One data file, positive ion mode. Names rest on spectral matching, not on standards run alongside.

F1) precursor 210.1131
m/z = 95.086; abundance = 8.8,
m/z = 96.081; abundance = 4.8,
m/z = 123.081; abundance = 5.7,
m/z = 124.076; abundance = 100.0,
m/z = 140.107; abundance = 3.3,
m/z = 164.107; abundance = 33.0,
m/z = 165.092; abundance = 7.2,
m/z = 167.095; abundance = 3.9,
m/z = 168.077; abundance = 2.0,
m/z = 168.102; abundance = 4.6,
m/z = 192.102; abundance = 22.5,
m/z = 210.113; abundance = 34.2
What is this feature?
C11H16NO3+; most likely C11H15NO3 as [M+H]+. No structure assigned. (p = 0.79). It comes off at 153 s.
Peaks: 95.086 = C7H11+; 96.081 = C6H10N+; 123.081 = C8H11O+; 124.076 = C7H10NO+; 164.107 = C10H14NO+; 165.092 = C10H13O2+; 168.102 = C9H14NO2+; 192.102 = C11H14NO2+; 210.113 = C11H16NO3+ precursor

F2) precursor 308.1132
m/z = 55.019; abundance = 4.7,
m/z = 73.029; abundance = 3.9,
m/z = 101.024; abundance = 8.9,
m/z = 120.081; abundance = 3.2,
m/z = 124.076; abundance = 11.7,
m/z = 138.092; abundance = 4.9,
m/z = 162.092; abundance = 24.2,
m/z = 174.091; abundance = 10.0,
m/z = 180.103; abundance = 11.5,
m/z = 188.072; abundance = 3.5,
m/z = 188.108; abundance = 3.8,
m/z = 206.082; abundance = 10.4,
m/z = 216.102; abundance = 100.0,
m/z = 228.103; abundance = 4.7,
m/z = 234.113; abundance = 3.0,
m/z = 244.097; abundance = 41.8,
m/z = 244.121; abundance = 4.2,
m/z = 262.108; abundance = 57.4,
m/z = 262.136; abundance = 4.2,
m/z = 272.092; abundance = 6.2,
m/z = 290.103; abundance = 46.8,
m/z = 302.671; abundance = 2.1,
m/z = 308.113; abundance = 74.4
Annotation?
C15H18NO6+; most likely C15H17NO6 as [M+H]+. No structure assigned. (p = 0.85). It comes off at 194 s.
Peaks: 55.019 = C3H3O+; 101.024 = C4H5O3+; 124.076 = C7H10NO+; 138.092 = C8H12NO+; 162.092 = C10H12NO+; 174.091 = C11H12NO+; 180.103 = C10H14NO2+; 206.082 = C11H12NO3+; 216.102 = C13H14NO2+; 228.103 = C14H14NO2+; 244.097 = C14H14NO3+; 262.108 = C14H16NO4+; 290.103 = C15H16NO5+; 308.113 = C15H18NO6+ precursor

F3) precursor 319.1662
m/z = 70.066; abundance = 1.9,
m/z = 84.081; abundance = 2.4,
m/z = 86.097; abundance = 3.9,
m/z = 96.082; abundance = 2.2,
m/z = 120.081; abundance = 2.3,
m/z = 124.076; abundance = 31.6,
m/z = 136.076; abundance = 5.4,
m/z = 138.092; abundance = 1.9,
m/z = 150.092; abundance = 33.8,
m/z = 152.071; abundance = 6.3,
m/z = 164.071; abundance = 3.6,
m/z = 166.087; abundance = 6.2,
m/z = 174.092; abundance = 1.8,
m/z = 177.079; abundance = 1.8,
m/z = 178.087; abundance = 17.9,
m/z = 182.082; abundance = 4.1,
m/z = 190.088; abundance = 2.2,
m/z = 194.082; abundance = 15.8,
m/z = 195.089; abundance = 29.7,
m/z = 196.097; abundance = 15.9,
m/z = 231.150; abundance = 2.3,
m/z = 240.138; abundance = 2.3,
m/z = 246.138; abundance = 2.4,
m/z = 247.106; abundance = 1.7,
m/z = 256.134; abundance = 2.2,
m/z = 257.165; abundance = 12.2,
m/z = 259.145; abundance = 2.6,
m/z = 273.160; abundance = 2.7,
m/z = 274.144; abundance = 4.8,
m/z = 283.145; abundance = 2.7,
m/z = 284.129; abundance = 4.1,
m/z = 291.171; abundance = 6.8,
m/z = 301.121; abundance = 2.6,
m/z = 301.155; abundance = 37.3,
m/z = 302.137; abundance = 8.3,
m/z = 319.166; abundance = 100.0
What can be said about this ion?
Composition C17H23N2O4+; not identified further. (p = 0.98). It comes off at 169 s.
Peaks: 70.066 = C4H8N+; 84.081 = C5H10N+; 86.097 = C5H12N+; 96.082 = C6H10N+; 120.081 = C8H10N+; 124.076 = C7H10NO+; 136.076 = C8H10NO+; 138.092 = C8H12NO+; 150.092 = C9H12NO+; 152.071 = C8H10NO2+; 164.071 = C9H10NO2+; 166.087 = C9H12NO2+; 174.092 = C11H12NO+; 178.087 = C10H12NO2+; 182.082 = C9H12NO3+; 190.088 = C11H12NO2+; 194.082 = C10H12NO3+; 195.089 = C10H13NO3+•; 196.097 = C10H14NO3+; 231.150 = C14H19N2O+; 240.138 = C16H18NO+; 256.134 = C16H18NO2+; 257.165 = C16H21N2O+; 259.145 = C15H19N2O2+; 273.160 = C16H21N2O2+; 274.144 = C16H20NO3+; 283.145 = C17H19N2O2+; 284.129 = C17H18NO3+; 291.171 = C16H23N2O3+; 301.155 = C17H21N2O3+; 319.166 = C17H23N2O4+ precursor

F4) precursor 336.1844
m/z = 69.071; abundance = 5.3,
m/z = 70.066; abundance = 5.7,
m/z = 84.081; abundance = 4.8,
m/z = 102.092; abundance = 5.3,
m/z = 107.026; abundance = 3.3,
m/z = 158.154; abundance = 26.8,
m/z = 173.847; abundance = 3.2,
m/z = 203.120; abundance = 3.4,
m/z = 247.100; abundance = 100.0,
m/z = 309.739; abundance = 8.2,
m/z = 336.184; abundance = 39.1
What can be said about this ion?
Neutral formula C18H26ClN3O ([M+H]+); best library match Hydroxychloroquine, SMILES CCN(CCO)CCCC(C)Nc1ccnc2cc(Cl)ccc12. Class: Organoheterocyclic compounds / Quinolines and derivatives. It comes off at 82 s.
Peaks: 69.071 = C5H9+; 84.081 = C5H10N+; 102.092 = C5H12NO+ (piece *CN(CC)CCO); 158.154 = C9H20NO+ (piece *C(C)CCCN(CC)CCO); 247.100 = C14H16ClN2+ (piece *CCCC(C)Nc1ccnc2cc(Cl)ccc12); 336.184 = C18H27ClN3O+ precursor

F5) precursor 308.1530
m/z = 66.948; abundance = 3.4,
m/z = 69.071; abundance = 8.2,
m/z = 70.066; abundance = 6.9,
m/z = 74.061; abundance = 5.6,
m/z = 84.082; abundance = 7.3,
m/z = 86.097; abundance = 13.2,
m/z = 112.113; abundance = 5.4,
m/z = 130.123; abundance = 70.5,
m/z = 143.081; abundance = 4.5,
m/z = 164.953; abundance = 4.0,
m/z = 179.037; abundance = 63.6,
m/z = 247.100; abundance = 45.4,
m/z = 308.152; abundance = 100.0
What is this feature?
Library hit: Cletoquine; C16H22ClN3O; [M+H]+; CC(CCCNCCO)Nc1ccnc2cc(Cl)ccc12. It comes off at 81 s.
Peaks: 69.071 = C5H9+; 74.061 = C3H8NO+; 84.082 = C5H10N+; 112.113 = C7H14N+; 130.123 = C7H16NO+ (piece *C(C)CCCNCCO); 179.037 = C9H8ClN2+ (piece *Nc1ccnc2cc(Cl)ccc12); 247.100 = C14H16ClN2+ (piece *CCCC(C)Nc1ccnc2cc(Cl)ccc12); 308.152 = C16H23ClN3O+ precursor

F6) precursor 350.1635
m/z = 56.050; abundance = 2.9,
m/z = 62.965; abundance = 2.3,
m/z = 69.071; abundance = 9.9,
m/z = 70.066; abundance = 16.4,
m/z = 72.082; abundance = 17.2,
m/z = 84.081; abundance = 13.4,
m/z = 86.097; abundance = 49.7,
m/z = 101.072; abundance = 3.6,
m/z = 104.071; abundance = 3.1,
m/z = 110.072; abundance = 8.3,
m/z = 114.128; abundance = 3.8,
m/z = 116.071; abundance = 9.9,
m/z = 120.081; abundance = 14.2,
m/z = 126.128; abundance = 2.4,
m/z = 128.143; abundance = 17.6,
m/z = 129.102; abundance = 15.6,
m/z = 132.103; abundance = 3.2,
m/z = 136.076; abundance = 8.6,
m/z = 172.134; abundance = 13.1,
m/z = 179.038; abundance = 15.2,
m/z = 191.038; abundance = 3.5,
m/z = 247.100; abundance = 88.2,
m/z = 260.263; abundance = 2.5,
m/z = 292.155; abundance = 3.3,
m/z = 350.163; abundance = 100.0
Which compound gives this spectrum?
C18H25ClN3O2+; most likely C18H24ClN3O2 as [M+H]+. No structure assigned. (p = 0.91). It comes off at 148 s.
Peaks: 69.071 = C5H9+; 70.066 = C4H8N+; 72.082 = C4H10N+; 84.081 = C5H10N+; 86.097 = C5H12N+; 101.072 = C4H9N2O+; 110.072 = C5H8N3+; 114.128 = C7H16N+; 116.071 = C5H10NO2+; 120.081 = C8H10N+; 128.143 = C8H18N+; 129.102 = C6H13N2O+; 136.076 = C8H10NO+; 172.134 = C9H18NO2+; 179.038 = C9H8ClN2+; 247.100 = C14H16ClN2+; 350.163 = C18H25ClN3O2+ precursor
Candidates for C18H24ClN3O2 [M+H]+, with the chance of each: CCN(CCCC(C)Nc1ccnc2cc(Cl)ccc12)CC(=O)O (in silico) (0.12); CCN(CCCC(C)Nc1ccnc2cccc(Cl)c12)CC(=O)O (in silico) (0.04); something else (0.84)

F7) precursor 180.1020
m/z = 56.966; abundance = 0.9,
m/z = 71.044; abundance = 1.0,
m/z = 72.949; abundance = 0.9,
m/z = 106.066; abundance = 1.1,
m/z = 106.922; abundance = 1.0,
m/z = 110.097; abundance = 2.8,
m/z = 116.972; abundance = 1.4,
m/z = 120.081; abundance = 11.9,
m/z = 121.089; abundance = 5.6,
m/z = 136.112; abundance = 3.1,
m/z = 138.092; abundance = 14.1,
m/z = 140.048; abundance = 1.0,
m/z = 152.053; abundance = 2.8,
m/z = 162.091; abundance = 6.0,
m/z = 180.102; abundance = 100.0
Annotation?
Composition C10H14NO2+; not identified further. Possibly formed in the source. (p = 0.99). It comes off at 243 s.
Peaks: 106.066 = C7H8N+; 110.097 = C7H12N+; 120.081 = C8H10N+; 121.089 = C8H11N+•; 136.112 = C9H14N+; 138.092 = C8H12NO+; 162.091 = C10H12NO+; 180.102 = C10H14NO2+ precursor

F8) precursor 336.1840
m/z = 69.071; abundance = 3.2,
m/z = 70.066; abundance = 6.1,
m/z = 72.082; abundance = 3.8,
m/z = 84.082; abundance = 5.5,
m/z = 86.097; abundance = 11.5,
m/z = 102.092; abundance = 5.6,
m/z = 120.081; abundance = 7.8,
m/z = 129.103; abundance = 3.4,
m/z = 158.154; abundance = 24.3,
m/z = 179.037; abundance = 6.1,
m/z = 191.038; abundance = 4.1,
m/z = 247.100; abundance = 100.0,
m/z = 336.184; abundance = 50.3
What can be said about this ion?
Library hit: Hydroxychloroquine; C18H26ClN3O; [M+H]+; CCN(CCO)CCCC(C)Nc1ccnc2cc(Cl)ccc12. A positional isomer or stereoisomer could give the same spectrum. Belongs to Organoheterocyclic compounds > Quinolines and derivatives. It comes off at 128 s.
Peaks: 69.071 = C5H9+; 84.082 = C5H10N+; 102.092 = C5H12NO+ (piece *CN(CC)CCO); 158.154 = C9H20NO+ (piece *C(C)CCCN(CC)CCO); 179.037 = C9H8ClN2+ (piece *Nc1ccnc2cc(Cl)ccc12); 191.038 = C10H8ClN2+; 247.100 = C14H16ClN2+ (piece *CCCC(C)Nc1ccnc2cc(Cl)ccc12); 336.184 = C18H27ClN3O+ precursor

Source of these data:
Source: Homo sapiens
MS platform: Q Exactive
Method: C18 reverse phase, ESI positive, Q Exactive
Clinical group: rheumatoid arthritis
Time: visit T3
Treatment: anti-inflammatory diet
Extract: methanol-water (1:1)
Material: feces
Data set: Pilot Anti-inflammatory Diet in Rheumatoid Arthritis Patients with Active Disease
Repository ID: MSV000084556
